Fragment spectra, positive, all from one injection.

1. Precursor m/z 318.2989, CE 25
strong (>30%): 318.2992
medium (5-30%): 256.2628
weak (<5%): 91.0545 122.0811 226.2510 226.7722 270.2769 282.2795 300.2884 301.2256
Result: Ion C18H40NO3+, likely [M+H]+ of C18H39NO3; structure open. Estimated probability 0.96. Observed at 1.8 min.
Peak formulas, by exact mass: 318.2992: precursor; 282.2795: C18H36NO+; 256.2628: C16H34NO+; 91.0545: C7H7+

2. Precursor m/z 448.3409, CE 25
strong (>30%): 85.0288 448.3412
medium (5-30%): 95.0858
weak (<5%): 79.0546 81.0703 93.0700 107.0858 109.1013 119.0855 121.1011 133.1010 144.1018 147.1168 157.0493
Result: Level 3: CAR 20:4 | C27H45NO4 | [M+H]+. Observed at 1.8 min.
Peak formulas, by exact mass: 448.3412: precursor; 157.0493: C7H9O4+; 147.1168: C11H15+; 144.1018: C7H14NO2+; 133.1010: C10H13+; 121.1011: C9H13+; 119.0855: C9H11+; 109.1013: C8H13+; 107.0858: C8H11+; 95.0858: C7H11+; 93.0700: C7H9+; 85.0288: C4H5O2+; 81.0703: C6H9+; 79.0546: C6H7+

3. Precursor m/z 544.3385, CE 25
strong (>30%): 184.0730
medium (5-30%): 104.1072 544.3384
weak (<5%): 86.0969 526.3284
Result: Lipid: LPC 20:4 (C28H50NO7P, [M+H]+). Observed at 1.8 min.
Peak formulas, by exact mass: 544.3384: precursor; 184.0730: C5H15NO4P+; 104.1072: C5H14NO+

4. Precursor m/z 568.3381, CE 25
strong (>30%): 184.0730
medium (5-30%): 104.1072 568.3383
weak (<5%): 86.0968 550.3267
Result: Fragments are those of a lysophosphatidylcholine. Mass fits LPC 22:6, C30H50NO7P, as [M+H]+. Observed at 1.8 min.
Peak formulas, by exact mass: 568.3383: precursor; 184.0730: C5H15NO4P+; 104.1072: C5H14NO+; 86.0968: C5H12N+

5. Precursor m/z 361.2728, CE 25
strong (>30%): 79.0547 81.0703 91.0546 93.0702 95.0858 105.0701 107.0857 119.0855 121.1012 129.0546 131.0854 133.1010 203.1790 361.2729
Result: Composition C23H37O3+; not identified further. Estimated probability 1.00. Observed at 1.8 min.
Peak formulas, by exact mass: 361.2729: precursor; 203.1790: C15H23+; 133.1010: C10H13+; 131.0854: C10H11+; 129.0546: C6H9O3+; 121.1012: C9H13+; 119.0855: C9H11+; 107.0857: C8H11+; 105.0701: C8H9+; 95.0858: C7H11+; 93.0702: C7H9+; 91.0546: C7H7+; 81.0703: C6H9+; 79.0547: C6H7+

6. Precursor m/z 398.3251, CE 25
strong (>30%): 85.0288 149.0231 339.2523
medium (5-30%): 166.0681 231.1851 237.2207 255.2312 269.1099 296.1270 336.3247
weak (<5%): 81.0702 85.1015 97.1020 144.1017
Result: CAR 16:1, C23H43NO4, [M+H]+; acylcarnitine by its class-specific fragments. Observed at 1.9 min.
Peak formulas, by exact mass: 339.2523: C20H35O4+; 255.2312: C16H31O2+; 237.2207: C16H29O+; 85.0288: C4H5O2+

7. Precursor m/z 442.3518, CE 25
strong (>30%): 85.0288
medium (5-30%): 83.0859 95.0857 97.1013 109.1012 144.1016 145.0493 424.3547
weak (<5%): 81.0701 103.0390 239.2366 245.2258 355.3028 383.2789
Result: Lipid: CAR 18:1;O (C25H47NO5, [M+H]+). Observed at 1.9 min.
Peak formulas, by exact mass: 239.2366: C16H31O+; 145.0493: C6H9O4+; 144.1016: C7H14NO2+; 109.1012: C8H13+; 97.1013: C7H13+; 95.0857: C7H11+; 85.0288: C4H5O2+; 83.0859: C6H11+; 81.0701: C6H9+

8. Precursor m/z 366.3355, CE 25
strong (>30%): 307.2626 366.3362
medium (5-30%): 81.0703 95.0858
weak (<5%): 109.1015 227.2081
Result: Ion C23H44NO2+, likely [M]+ of C23H44NO2; structure open. Estimated probability 0.89. Observed at 1.9 min.
Peak formulas, by exact mass: 366.3362: precursor; 307.2626: C20H35O2+; 95.0858: C7H11+; 81.0703: C6H9+

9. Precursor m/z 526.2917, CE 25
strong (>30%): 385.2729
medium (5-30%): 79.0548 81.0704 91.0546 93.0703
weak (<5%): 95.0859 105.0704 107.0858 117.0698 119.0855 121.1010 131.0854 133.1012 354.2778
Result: Fragments are those of a lysophosphatidylethanolamine. Mass fits LPE 22:6, C27H44NO7P, as [M+H]+. Observed at 1.9 min.
Peak formulas, by exact mass: 131.0854: C10H11+; 119.0855: C9H11+; 93.0703: C7H9+; 91.0546: C7H7+; 81.0704: C6H9+; 79.0548: C6H7+

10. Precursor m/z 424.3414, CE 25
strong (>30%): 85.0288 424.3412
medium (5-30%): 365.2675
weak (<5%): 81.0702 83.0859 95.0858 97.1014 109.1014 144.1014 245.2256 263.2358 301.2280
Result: Composition C25H46NO4+; not identified further. Class: Fatty Acyls. Estimated probability 1.00. Observed at 1.9 min.
Peak formulas, by exact mass: 424.3412: precursor; 144.1014: C7H14NO2+; 97.1014: C7H13+; 85.0288: C4H5O2+; 83.0859: C6H11+

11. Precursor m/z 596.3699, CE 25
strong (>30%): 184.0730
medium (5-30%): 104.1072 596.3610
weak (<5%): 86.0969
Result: LPC 24:6, C32H54NO7P, [M+H]+; lysophosphatidylcholine by its class-specific fragments. Observed at 1.9 min.
Peak formulas, by exact mass: 184.0730: C5H15NO4P+; 104.1072: C5H14NO+; 86.0969: C5H12N+

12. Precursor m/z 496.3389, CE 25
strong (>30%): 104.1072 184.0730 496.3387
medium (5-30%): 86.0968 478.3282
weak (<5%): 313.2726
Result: [M+H]+ of LPC 16:0, C24H50NO7P (rule-based lipid annotation). Observed at 1.9 min.
Peak formulas, by exact mass: 496.3387: precursor; 478.3282: C24H49NO6P+; 184.0730: C5H15NO4P+; 104.1072: C5H14NO+; 86.0968: C5H12N+

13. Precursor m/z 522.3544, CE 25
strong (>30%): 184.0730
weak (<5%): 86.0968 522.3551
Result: Composition C26H53NO7P+; not identified further. Class: Glycerophospholipids. Estimated probability 1.00. Observed at 1.9 min.
Peak formulas, by exact mass: 522.3551: precursor; 184.0730: C5H15NO4P+

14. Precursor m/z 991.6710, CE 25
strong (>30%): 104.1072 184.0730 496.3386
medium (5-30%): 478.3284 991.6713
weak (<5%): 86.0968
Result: Composition C48H101N2O14P2+; not identified further. Class: Glycerophospholipids. Estimated probability 0.99. Observed at 1.9 min.
Peak formulas, by exact mass: 991.6713: precursor; 478.3284: C24H49NO6P+; 184.0730: C5H15NO4P+; 104.1072: C5H14NO+

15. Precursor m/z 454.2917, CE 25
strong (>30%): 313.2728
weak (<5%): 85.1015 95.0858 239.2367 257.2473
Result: lysophosphatidylethanolamine; LPE 16:0; C21H44NO7P; [M+H]+. Observed at 1.9 min.

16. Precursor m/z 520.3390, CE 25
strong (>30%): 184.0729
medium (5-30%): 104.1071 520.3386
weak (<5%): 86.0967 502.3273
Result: [M+H]+ of LPC 18:2, C26H50NO7P (rule-based lipid annotation). Observed at 1.9 min.
Peak formulas, by exact mass: 520.3386: precursor; 184.0729: C5H15NO4P+; 104.1071: C5H14NO+

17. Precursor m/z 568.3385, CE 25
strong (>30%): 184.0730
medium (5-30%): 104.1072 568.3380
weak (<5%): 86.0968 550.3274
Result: Lipid: LPC 22:6 (C30H50NO7P, [M+H]+). Observed at 1.9 min.
Peak formulas, by exact mass: 568.3380: precursor; 184.0730: C5H15NO4P+; 104.1072: C5H14NO+; 86.0968: C5H12N+

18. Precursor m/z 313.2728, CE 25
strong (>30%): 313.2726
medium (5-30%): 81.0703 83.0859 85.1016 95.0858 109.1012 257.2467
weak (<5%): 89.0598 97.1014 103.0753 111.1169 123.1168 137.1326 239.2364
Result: Composition C19H37O3+; not identified further. Class: Glycerolipids. Possibly formed in the source. Estimated probability 1.00. Observed at 2.0 min.
Peak formulas, by exact mass: 313.2726: precursor; 239.2364: C16H31O+; 137.1326: C10H17+; 123.1168: C9H15+; 111.1169: C8H15+; 109.1012: C8H13+; 103.0753: C5H11O2+; 97.1014: C7H13+; 95.0858: C7H11+; 85.1016: C6H13+; 83.0859: C6H11+; 81.0703: C6H9+

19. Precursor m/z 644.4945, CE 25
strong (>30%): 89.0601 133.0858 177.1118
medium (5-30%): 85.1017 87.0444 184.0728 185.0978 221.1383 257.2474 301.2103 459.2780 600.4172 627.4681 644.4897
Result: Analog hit: Polidocanol | CCCCCCCCCCCCOCCOCCOCCOCCOCCOCCOCCOCCOCCO | [M+NH4]+ | delta +44.0262 | +C2H4O. Likely C32H66O11, observed as [M+NH4]+. The link is tentative. Observed at 2.0 min.
Peak formulas, by exact mass: 644.4897: precursor; 627.4681: C32H67O11+; 257.2474: C16H33O2+; 221.1383: C10H21O5+; 177.1118: C8H17O4+; 133.0858: C6H13O3+; 89.0601: C4H9O2+; 87.0444: C4H7O2+; 85.1017: C6H13+

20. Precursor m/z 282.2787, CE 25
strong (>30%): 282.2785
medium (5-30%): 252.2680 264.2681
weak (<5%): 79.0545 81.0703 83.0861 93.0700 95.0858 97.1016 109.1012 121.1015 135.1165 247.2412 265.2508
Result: Composition C18H36NO+; not identified further. Possibly formed in the source. Estimated probability 1.00. Observed at 2.0 min.
Peak formulas, by exact mass: 282.2785: precursor; 264.2681: C18H34N+; 252.2680: C17H34N+; 135.1165: C10H15+; 121.1015: C9H13+; 109.1012: C8H13+; 97.1016: C7H13+; 95.0858: C7H11+; 93.0700: C7H9+; 83.0861: C6H11+; 81.0703: C6H9+; 79.0545: C6H7+

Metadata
Instrument: Thermo Q Exactive Plus Orbitrap
Run type: pooled QC
Method: positive mode, reversed phase C18
Sample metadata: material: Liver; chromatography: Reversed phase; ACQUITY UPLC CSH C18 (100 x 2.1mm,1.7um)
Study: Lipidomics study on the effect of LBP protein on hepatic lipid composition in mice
